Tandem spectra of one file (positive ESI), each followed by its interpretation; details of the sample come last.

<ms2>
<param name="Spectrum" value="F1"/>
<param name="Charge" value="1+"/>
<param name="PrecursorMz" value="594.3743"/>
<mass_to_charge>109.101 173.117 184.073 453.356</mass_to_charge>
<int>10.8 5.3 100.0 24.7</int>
<ion>"C8H13+" "C9H17O3+" "C5H15NO4P+" "C27H49O5+ (loss of C2H8NO4P)"</ion>
</ms2>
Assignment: Composition C29H57NO9P+; not identified further. Class: Glycerophospholipids. (p = 1.00). RT 24.8 min.

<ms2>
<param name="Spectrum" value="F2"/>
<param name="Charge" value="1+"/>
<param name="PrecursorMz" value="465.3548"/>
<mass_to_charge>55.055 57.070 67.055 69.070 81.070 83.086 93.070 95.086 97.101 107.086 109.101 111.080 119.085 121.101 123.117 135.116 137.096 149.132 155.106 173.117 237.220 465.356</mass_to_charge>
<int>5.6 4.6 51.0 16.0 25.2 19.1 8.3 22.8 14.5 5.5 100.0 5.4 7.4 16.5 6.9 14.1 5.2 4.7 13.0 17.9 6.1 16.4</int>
<ion>"C4H7+" "C4H9+" "C5H7+" "C5H9+" "C6H9+" "C6H11+" "C7H9+" "C7H11+" "C7H13+" "C8H11+" "C8H13+" "C7H11O+" "C9H11+" "C9H13+" "" "C10H15+" "C9H13O+" "C11H17+" "C9H15O2+" "C9H17O3+" "C16H29O+" "C28H49O5+ precursor"</ion>
</ms2>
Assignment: Precursor ion composition C28H49O5+; no structure assigned. RT 24.8 min.

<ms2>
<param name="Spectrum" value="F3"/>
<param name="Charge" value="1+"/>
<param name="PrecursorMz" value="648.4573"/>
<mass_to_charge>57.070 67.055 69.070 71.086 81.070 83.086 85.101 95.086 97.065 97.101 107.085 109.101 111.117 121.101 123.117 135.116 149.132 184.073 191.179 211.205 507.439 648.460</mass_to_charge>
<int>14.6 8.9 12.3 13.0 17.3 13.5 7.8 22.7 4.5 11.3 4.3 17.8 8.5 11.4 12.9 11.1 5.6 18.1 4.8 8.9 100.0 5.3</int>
<ion>"C4H9+" "C5H7+" "C5H9+" "C5H11+" "C6H9+" "C6H11+" "C6H13+" "C7H11+" "C6H9O+" "C7H13+" "C8H11+" "C8H13+" "C8H15+" "C9H13+" "" "C10H15+" "C11H17+" "C5H15NO4P+" "C14H23+" "C14H27O+" "C32H59O4+ (loss of C2H8NO4P)" "C34H67NO8P+ precursor"</ion>
</ms2>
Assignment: Composition C34H67NO8P+; not identified further. Class: Glycerophospholipids. (p = 1.00). RT 24.8 min.

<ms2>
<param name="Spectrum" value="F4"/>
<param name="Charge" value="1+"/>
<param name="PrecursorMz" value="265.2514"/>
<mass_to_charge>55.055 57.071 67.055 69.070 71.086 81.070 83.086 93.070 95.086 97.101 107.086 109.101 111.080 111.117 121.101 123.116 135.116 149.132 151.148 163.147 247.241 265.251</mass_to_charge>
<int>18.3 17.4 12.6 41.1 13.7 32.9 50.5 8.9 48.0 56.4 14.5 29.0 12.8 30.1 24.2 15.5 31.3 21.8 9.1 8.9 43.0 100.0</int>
<ion>"C4H7+" "C4H9+" "C5H7+ (loss of C13H26O)" "C5H9+ (loss of C13H24O)" "C5H11+ (loss of C13H22O)" "C6H9+ (loss of C12H24O)" "C6H11+ (loss of C12H22O)" "C7H9+ (loss of C11H24O)" "C7H11+ (loss of C11H22O)" "C7H13+ (loss of C11H20O)" "C8H11+ (loss of C10H22O)" "C8H13+ (loss of C10H20O)" "C7H11O+ (loss of C11H22)" "C8H15+ (loss of C10H18O)" "C9H13+ (loss of C9H20O)" "" "C10H15+ (loss of C8H18O)" "C11H17+ (loss of C7H16O)" "C11H19+ (loss of C7H14O)" "C12H19+ (loss of C6H14O)" "C18H31+ (loss of H2O)" "C18H33O+ precursor"</ion>
</ms2>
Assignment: Composition C18H33O+; not identified further. Class: Fatty Acyls. (p = 1.00). RT 24.8 min.

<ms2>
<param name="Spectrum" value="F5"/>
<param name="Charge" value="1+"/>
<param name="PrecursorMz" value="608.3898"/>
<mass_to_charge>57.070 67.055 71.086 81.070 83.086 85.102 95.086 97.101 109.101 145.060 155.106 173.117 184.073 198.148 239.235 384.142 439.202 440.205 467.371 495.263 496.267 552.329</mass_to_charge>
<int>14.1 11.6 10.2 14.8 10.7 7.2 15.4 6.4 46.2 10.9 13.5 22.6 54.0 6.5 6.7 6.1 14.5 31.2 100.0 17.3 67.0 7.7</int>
<ion>"C4H9+" "C5H7+" "C5H11+" "C6H9+" "C6H11+" "C6H13+" "C7H11+" "C7H13+" "C8H13+" "" "C9H15O2+" "C9H17O3+" "C5H15NO4P+" "C11H20NO2+" "" "C14H27NO9P+" "" "C18H35NO9P+ (loss of C12H24)" "C28H51O5+ (loss of C2H8NO4P)" "" "C22H43NO9P+ (loss of C8H16)" "C26H51NO9P+ (loss of C4H8)"</ion>
</ms2>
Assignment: Composition C30H59NO9P+; not identified further. Class: Glycerophospholipids. (p = 0.93). RT 24.8 min.

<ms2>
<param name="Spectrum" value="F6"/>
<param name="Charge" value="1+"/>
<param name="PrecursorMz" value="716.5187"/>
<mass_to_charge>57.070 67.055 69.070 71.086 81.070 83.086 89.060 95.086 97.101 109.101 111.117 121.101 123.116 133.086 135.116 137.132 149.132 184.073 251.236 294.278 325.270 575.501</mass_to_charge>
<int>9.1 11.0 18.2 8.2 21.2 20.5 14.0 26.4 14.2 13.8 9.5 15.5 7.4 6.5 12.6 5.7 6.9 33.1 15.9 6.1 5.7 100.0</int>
<ion>"C4H9+" "C5H7+" "C5H9+" "C5H11+" "C6H9+" "C6H11+" "" "C7H11+" "C7H13+" "C8H13+" "C8H15+" "C9H13+" "" "" "C10H15+" "C10H17+" "C11H17+" "C5H15NO4P+" "C17H31O+" "C19H36NO+" "" "C37H67O4+ (loss of C2H8NO4P)"</ion>
</ms2>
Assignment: Composition C39H75NO8P+; not identified further. Class: Glycerophospholipids. (p = 1.00). RT 24.9 min.

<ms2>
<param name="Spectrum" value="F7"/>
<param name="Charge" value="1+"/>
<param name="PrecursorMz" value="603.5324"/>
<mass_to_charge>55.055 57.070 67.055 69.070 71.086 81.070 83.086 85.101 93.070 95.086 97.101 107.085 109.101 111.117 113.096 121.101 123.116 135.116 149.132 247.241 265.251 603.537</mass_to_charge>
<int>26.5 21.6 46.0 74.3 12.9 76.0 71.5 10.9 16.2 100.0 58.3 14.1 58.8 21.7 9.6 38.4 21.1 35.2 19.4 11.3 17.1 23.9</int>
<ion>"C4H7+" "C4H9+" "C5H7+" "C5H9+" "C5H11+" "C6H9+" "C6H11+" "C6H13+" "C7H9+" "C7H11+" "C7H13+" "C8H11+" "C8H13+" "C8H15+" "C7H13O+" "C9H13+" "" "C10H15+" "C11H17+" "C18H31+" "C18H33O+" "C39H71O4+ precursor"</ion>
</ms2>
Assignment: Composition C39H71O4+; not identified further. Class: Glycerolipids. (p = 1.00). RT 24.9 min.

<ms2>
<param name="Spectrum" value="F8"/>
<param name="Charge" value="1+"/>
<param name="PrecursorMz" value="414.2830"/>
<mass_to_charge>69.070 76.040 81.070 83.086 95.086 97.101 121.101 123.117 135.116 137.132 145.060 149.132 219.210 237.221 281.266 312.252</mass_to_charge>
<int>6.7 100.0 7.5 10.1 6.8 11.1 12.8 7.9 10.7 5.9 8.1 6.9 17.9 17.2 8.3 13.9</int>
<ion>"C5H9+" "C2H6NO2+" "C6H9+" "C6H11+" "C7H11+" "C7H13+" "C9H13+" "" "C10H15+" "C10H17+" "" "C11H17+" "C16H27+ (loss of C6H13NO6)" "C16H29O+ (loss of C6H11NO5)" "" "C18H34NO3+ (loss of C4H6O3)"</ion>
</ms2>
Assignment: Likely formula C22H39NO6 ([M+H]+, ion C22H40NO6+). Class: Carboxylic acids and derivatives. (p = 0.96). RT 24.9 min.

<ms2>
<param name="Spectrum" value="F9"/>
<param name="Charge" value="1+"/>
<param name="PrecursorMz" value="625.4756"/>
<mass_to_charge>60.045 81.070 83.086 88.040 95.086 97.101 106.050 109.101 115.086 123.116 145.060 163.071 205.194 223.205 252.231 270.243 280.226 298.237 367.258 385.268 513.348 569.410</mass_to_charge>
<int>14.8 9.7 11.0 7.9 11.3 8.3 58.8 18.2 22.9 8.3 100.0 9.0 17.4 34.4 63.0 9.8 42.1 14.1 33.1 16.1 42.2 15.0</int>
<ion>"C2H6NO+" "C6H9+" "C6H11+" "C3H6NO2+" "C7H11+" "C7H13+" "C3H8NO3+" "C8H13+" "C5H11N2O+" "" "C5H9N2O3+" "C5H11N2O4+" "C15H25+" "C15H27O+" "C16H30NO+" "C16H32NO2+" "C17H30NO2+" "C17H32NO3+" "C20H35N2O4+" "C20H37N2O5+" "" ""</ion>
</ms2>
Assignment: Likely formula C35H64N2O7 ([M+H]+, ion C35H65N2O7+). Class: Carboxylic acids and derivatives. (p = 0.95). RT 24.9 min.
Possible structures for C35H64N2O7 [M+H]+ (probability): 0.18 CCCCCC=CCCCCCCCC(=O)OC(CCCCCCC)CCCCCCC(=O)NCC(=O)NC(CO)C(=O)O | 0.09 CC(C)CCCCCCCC=CCCC(=O)OC(CCCCCCCCCC(C)C)CC(=O)NCC(=O)NC(CO)C(=O)O (in silico) | 0.73 other

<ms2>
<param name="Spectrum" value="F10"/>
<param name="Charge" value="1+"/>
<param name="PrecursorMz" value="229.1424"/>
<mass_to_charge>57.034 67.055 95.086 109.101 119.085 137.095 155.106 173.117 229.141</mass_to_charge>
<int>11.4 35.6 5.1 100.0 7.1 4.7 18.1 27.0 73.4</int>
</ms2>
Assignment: No annotation. RT 24.9 min.

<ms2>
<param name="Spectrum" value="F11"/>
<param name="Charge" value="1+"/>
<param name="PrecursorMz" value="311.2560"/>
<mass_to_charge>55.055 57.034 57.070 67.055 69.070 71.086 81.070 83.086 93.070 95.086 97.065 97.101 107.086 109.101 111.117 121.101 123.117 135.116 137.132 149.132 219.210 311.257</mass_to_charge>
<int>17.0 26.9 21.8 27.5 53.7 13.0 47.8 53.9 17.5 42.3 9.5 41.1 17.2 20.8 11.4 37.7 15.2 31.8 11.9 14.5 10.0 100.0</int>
<ion>"C4H7+" "C3H5O+" "C4H9+" "C5H7+" "C5H9+" "C5H11+" "C6H9+" "C6H11+" "C7H9+" "C7H11+" "C6H9O+" "C7H13+" "C8H11+" "C8H13+" "C8H15+" "C9H13+ (loss of C10H22O3)" "" "C10H15+ (loss of C9H20O3)" "C10H17+ (loss of C9H18O3)" "C11H17+ (loss of C8H18O3)" "C16H27+ (loss of C3H8O3)" "C19H35O3+ precursor"</ion>
</ms2>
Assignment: Composition C19H35O3+; not identified further. Class: Glycerolipids. (p = 1.00). RT 24.9 min.

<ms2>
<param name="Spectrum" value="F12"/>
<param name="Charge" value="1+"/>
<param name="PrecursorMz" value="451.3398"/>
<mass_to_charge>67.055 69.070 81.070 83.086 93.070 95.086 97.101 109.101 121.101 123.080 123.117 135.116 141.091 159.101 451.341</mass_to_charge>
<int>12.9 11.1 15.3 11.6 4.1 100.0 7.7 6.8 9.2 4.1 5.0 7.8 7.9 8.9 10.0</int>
<ion>"C5H7+" "C5H9+" "C6H9+" "C6H11+" "C7H9+" "C7H11+" "C7H13+" "C8H13+" "C9H13+" "C8H11O+" "" "C10H15+" "C8H13O2+" "C8H15O3+" "C27H47O5+ precursor"</ion>
</ms2>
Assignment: Composition C27H47O5+; not identified further. (p = 0.96). RT 24.9 min.

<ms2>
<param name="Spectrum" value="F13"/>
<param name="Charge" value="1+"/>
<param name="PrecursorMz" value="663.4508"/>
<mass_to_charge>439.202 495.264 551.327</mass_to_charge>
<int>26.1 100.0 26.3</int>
<ion>"C26H32O4P+" "C30H40O4P+ (loss of C12H24)" "C34H48O4P+ (loss of C8H16)"</ion>
</ms2>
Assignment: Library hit: Tris(2,4-di-tert-butylphenyl)phosphate; C42H63O4P; [M+H]+; CC(C)(C)c1ccc(OP(=O)(Oc2ccc(C(C)(C)C)cc2C(C)(C)C)Oc2ccc(C(C)(C)C)cc2C(C)(C)C)c(C(C)(C)C)c1. Class: Organic phosphoric acids and derivatives. RT 24.9 min.

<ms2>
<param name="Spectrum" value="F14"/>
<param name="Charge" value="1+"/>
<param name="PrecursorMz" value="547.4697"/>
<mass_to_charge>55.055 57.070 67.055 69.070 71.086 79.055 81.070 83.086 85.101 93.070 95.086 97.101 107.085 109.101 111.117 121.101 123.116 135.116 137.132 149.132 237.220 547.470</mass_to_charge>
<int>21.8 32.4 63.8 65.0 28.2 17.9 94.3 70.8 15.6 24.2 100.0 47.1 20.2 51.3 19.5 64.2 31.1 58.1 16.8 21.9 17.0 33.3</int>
<ion>"C4H7+" "C4H9+" "C5H7+" "C5H9+" "C5H11+" "C6H7+" "C6H9+" "C6H11+" "C6H13+" "C7H9+" "C7H11+" "C7H13+" "C8H11+" "C8H13+" "C8H15+" "C9H13+" "" "C10H15+" "C10H17+" "C11H17+" "C16H29O+" "C35H63O4+ precursor"</ion>
</ms2>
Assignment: Likely formula C35H64O5 ([M+H-H2O]+, ion C35H63O4+). Class: Glycerolipids. (p = 0.95). RT 24.9 min.

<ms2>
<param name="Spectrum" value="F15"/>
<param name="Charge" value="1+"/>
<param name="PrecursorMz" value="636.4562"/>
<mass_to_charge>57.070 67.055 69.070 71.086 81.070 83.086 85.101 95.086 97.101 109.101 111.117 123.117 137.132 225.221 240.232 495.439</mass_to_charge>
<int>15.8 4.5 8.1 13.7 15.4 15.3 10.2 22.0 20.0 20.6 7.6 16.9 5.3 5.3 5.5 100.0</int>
<ion>"C4H9+" "C5H7+" "C5H9+" "C5H11+" "C6H9+" "C6H11+" "C6H13+" "C7H11+" "C7H13+" "C8H13+" "C8H15+" "" "C10H17+" "C15H29O+" "C15H30NO+" "C31H59O4+ (loss of C2H8NO4P)"</ion>
</ms2>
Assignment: Level 3: PE 28:0 | C33H66NO8P | [M+H]+. RT 24.9 min.

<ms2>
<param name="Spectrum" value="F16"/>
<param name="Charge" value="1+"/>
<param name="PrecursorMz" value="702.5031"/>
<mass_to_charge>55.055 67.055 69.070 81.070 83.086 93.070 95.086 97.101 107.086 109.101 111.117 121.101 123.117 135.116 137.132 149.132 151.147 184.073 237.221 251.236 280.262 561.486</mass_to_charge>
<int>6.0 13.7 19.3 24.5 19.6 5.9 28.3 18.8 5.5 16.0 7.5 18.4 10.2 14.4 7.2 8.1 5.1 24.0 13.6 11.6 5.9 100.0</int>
<ion>"C4H7+" "C5H7+" "C5H9+" "C6H9+" "C6H11+" "C7H9+" "C7H11+" "C7H13+" "C8H11+" "C8H13+" "C8H15+" "C9H13+" "" "C10H15+" "C10H17+" "C11H17+" "C11H19+" "C5H15NO4P+" "C16H29O+" "C17H31O+" "C18H34NO+" "C36H65O4+ (loss of C2H8NO4P)"</ion>
</ms2>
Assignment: Composition C38H73NO8P+; not identified further. Class: Glycerophospholipids. (p = 1.00). RT 25.0 min.

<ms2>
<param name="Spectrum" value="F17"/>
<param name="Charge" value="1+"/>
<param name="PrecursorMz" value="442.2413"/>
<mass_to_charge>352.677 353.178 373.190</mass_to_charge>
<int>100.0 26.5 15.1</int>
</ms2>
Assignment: Not annotated. RT 25.0 min.

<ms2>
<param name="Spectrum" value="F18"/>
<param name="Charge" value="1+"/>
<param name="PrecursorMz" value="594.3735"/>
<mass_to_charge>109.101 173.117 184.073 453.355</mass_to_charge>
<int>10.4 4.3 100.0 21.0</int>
<ion>"C8H13+" "C9H17O3+" "C5H15NO4P+" "C27H49O5+ (loss of C2H8NO4P)"</ion>
</ms2>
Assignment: Composition C29H57NO9P+; not identified further. Class: Glycerophospholipids. (p = 1.00). RT 25.0 min.

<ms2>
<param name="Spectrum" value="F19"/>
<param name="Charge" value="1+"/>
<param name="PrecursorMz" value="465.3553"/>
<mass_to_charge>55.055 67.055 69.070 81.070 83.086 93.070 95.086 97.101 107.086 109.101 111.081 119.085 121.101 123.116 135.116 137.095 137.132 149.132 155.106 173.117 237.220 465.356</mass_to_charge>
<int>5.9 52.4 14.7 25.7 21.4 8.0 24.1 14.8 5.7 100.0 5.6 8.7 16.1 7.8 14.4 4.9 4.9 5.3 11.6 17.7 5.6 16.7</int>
<ion>"C4H7+" "C5H7+" "C5H9+" "C6H9+" "C6H11+" "C7H9+" "C7H11+" "C7H13+" "C8H11+" "C8H13+" "C7H11O+" "C9H11+" "C9H13+" "" "C10H15+" "C9H13O+" "C10H17+" "C11H17+" "C9H15O2+" "C9H17O3+" "C16H29O+" "C28H49O5+ precursor"</ion>
</ms2>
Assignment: The ion is best explained as C28H49O5+. RT 25.0 min.

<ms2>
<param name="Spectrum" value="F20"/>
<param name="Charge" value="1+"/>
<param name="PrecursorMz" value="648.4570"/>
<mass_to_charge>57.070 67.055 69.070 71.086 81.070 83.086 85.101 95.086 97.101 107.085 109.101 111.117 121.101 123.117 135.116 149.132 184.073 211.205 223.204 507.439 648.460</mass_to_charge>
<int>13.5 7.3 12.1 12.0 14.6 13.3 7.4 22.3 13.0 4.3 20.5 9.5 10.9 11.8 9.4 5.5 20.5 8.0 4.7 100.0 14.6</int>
<ion>"C4H9+" "C5H7+" "C5H9+" "C5H11+" "C6H9+" "C6H11+" "C6H13+" "C7H11+" "C7H13+" "C8H11+" "C8H13+" "C8H15+" "C9H13+" "" "C10H15+" "C11H17+" "C5H15NO4P+" "C14H27O+" "C15H27O+" "C32H59O4+ (loss of C2H8NO4P)" "C34H67NO8P+ precursor"</ion>
</ms2>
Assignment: Composition C34H67NO8P+; not identified further. Class: Glycerophospholipids. (p = 1.00). RT 25.0 min.

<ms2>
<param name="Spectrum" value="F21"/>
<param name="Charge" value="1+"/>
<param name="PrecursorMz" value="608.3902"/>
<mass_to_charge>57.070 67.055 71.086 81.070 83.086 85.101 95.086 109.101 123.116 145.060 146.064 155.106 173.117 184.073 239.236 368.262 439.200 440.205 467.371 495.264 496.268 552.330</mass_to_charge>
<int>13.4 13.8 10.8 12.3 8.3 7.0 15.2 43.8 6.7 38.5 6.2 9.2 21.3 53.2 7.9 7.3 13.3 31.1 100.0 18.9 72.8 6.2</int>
<ion>"C4H9+" "C5H7+" "C5H11+" "C6H9+" "C6H11+" "C6H13+" "C7H11+" "C8H13+" "" "" "" "C9H15O2+" "C9H17O3+" "C5H15NO4P+" "C16H31O+" "" "" "C18H35NO9P+ (loss of C12H24)" "C28H51O5+ (loss of C2H8NO4P)" "" "C22H43NO9P+ (loss of C8H16)" "C26H51NO9P+ (loss of C4H8)"</ion>
</ms2>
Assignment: Composition C30H59NO9P+; not identified further. Class: Glycerophospholipids. (p = 0.93). RT 25.0 min.

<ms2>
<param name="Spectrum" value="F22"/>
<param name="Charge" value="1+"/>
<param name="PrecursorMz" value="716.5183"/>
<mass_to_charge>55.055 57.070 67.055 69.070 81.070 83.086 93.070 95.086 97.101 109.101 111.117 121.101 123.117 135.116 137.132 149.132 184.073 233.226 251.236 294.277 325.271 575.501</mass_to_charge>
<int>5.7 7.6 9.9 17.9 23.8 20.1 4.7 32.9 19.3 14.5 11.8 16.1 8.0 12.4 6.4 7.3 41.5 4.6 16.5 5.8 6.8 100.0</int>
<ion>"C4H7+" "C4H9+" "C5H7+" "C5H9+" "C6H9+" "C6H11+" "C7H9+" "C7H11+" "C7H13+" "C8H13+" "C8H15+" "C9H13+" "" "C10H15+" "C10H17+" "C11H17+" "C5H15NO4P+" "C17H29+" "C17H31O+" "" "" "C37H67O4+ (loss of C2H8NO4P)"</ion>
</ms2>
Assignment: Composition C39H75NO8P+; not identified further. Class: Glycerophospholipids. (p = 1.00). RT 25.0 min.

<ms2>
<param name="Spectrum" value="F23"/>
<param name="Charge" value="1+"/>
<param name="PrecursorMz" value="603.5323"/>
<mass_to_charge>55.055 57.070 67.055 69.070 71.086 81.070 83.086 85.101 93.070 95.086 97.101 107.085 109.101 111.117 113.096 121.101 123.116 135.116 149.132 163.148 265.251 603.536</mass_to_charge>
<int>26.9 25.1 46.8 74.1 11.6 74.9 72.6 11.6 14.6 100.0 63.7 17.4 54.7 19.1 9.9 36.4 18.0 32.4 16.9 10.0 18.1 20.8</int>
<ion>"C4H7+" "C4H9+" "C5H7+" "C5H9+" "C5H11+" "C6H9+" "C6H11+" "C6H13+" "C7H9+" "C7H11+" "C7H13+" "C8H11+" "C8H13+" "C8H15+" "C7H13O+" "C9H13+" "" "C10H15+" "C11H17+" "C12H19+" "C18H33O+" "C39H71O4+ precursor"</ion>
</ms2>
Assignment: Composition C39H71O4+; not identified further. Class: Glycerolipids. (p = 1.00). RT 25.0 min.

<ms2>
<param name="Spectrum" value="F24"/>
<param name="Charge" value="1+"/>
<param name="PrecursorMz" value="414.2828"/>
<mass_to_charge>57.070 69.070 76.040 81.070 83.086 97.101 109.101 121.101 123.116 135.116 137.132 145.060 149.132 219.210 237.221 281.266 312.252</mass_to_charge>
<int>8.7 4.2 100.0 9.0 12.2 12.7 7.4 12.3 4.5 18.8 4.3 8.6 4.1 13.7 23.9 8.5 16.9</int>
<ion>"C4H9+" "C5H9+" "C2H6NO2+" "C6H9+" "C6H11+" "C7H13+" "C8H13+" "C9H13+" "" "C10H15+" "C10H17+" "" "C11H17+" "C16H27+ (loss of C6H13NO6)" "C16H29O+ (loss of C6H11NO5)" "" "C18H34NO3+ (loss of C4H6O3)"</ion>
</ms2>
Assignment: Likely formula C22H39NO6 ([M+H]+, ion C22H40NO6+). Class: Carboxylic acids and derivatives. (p = 0.96). RT 25.0 min.

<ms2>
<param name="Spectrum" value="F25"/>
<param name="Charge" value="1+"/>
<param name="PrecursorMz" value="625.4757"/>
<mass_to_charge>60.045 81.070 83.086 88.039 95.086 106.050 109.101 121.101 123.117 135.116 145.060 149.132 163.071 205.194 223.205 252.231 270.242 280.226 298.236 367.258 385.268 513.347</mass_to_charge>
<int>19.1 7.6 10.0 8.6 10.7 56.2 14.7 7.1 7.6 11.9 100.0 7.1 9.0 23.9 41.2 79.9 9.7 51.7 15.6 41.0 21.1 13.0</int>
<ion>"C2H6NO+" "C6H9+" "C6H11+" "C3H6NO2+" "C7H11+" "C3H8NO3+" "C8H13+" "C9H13+" "" "C10H15+" "C5H9N2O3+" "C11H17+" "C5H11N2O4+" "C15H25+" "C15H27O+" "C16H30NO+" "C16H32NO2+" "C17H30NO2+" "C17H32NO3+" "C20H35N2O4+" "C20H37N2O5+" ""</ion>
</ms2>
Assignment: Likely formula C35H64N2O7 ([M+H]+, ion C35H65N2O7+). Class: Carboxylic acids and derivatives. (p = 0.97). RT 25.0 min.
Possible structures for C35H64N2O7 [M+H]+ (probability): 0.16 CCCCCC=CCCCCCCCC(=O)OC(CCCCCCC)CCCCCCC(=O)NCC(=O)NC(CO)C(=O)O | 0.11 CC(C)CCCCCCCC=CCCC(=O)OC(CCCCCCCCCC(C)C)CC(=O)NCC(=O)NC(CO)C(=O)O (in silico) | 0.73 other

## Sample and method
Sample origin: Roseibacterium elongatum
Instrument: Q Exactive Plus
Preparation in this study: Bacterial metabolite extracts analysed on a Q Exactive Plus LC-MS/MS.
Setting: Wadden Sea isolate
Material: bacterial metabolite extract
Project: microbeMASST submission MPI Bremen
Repository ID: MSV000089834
